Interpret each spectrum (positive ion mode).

{"id": "S1", "precMz": 184.0970, "charge": "1+", "mass_to_charge": [166.0864,184.0970,139.0755,125.0599,167.0703,96.0444,81.0700,70.0653,167.0896,138.0914], "height": [100,87,29,21,18,15,10,8,6,6], "ion": ["C9H12NO2+","precursor","C8H11O2+","C7H9O2+","C9H11O3+","C5H6NO+","C6H9+","C4H8N+","","C8H12NO+"]}
Result: Ion C9H14NO3+, likely [M+H]+ of C9H13NO3; structure open. Elutes at 6.3 min.
Structure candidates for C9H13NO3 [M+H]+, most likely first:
- 3-Aipta, CC(=O)C1=C(O)C(C(C)C)NC1=O: 0.16
- other: 0.84

{"id": "S2", "precMz": 250.1805, "charge": "1+", "mass_to_charge": [96.0445,70.0653,250.1803,125.0962,97.1013,68.0496,67.0544,107.0856,232.1698,55.0546], "height": [100,90,83,30,17,9,7,6,6,6], "ion": ["C5H6NO+","C4H8N+","precursor","C8H13O+","C7H13+","C4H6N+","C5H7+","C8H11+","C15H22NO+","C4H7+"]}
Result: Ion formula C15H24NO2+; adduct and structure open. Class: Organooxygen compounds. Elutes at 6.4 min.

{"id": "S3", "precMz": 425.2437, "charge": "1+", "mass_to_charge": [70.0652,245.1286,228.1020,250.1803,176.0707,425.2445,246.1320,216.1020,229.1053,81.0700], "height": [100,55,45,22,22,11,6,6,4,4], "ion": ["C4H8N+","C14H17N2O2+","C14H14NO2+","C15H24NO2+","C10H10NO2+","precursor","","C13H14NO2+","",""]}
Result: Ion C25H33N2O4+, likely [M+H]+ of C25H32N2O4; structure open. Elutes at 6.4 min.

{"id": "S4", "precMz": 534.2857, "charge": "1+", "mass_to_charge": [269.1902,243.2110,137.1326,287.2008,187.1483,107.0492,245.1902,95.0856,534.2850,119.0856], "height": [100,44,39,35,27,26,24,24,23,23], "ion": ["C19H25O+","C18H27+","C10H17+","C19H27O2+","C14H19+","C7H7O+","C17H25O+","C7H11+","precursor","C9H11+"]}
Result: Ion formula C32H40NO6+; adduct and structure open. Elutes at 6.4 min.

{"id": "S5", "precMz": 279.2320, "charge": "1+", "mass_to_charge": [81.0700,95.0856,67.0544,109.1013,279.2320,123.1169,137.1326,69.0700,121.1013,83.0856], "height": [100,83,71,66,57,47,19,9,9,7], "ion": ["C6H9+","C7H11+","C5H7+","C8H13+","precursor","C9H15+","C10H17+","C5H9+","C9H13+","C6H11+"]}
Result: Ion formula C18H31O2+; adduct and structure open. Class: Fatty Acyls. May be an in-source fragment. Elutes at 6.3 min.

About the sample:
Source given for the study: Alternaria
Acquired on: Q Exactive
This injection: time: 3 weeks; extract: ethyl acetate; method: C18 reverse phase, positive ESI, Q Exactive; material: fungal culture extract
Dataset: Chemical and Genetic Fungal Diversity
Tags: LCMS, ALTERNARIA
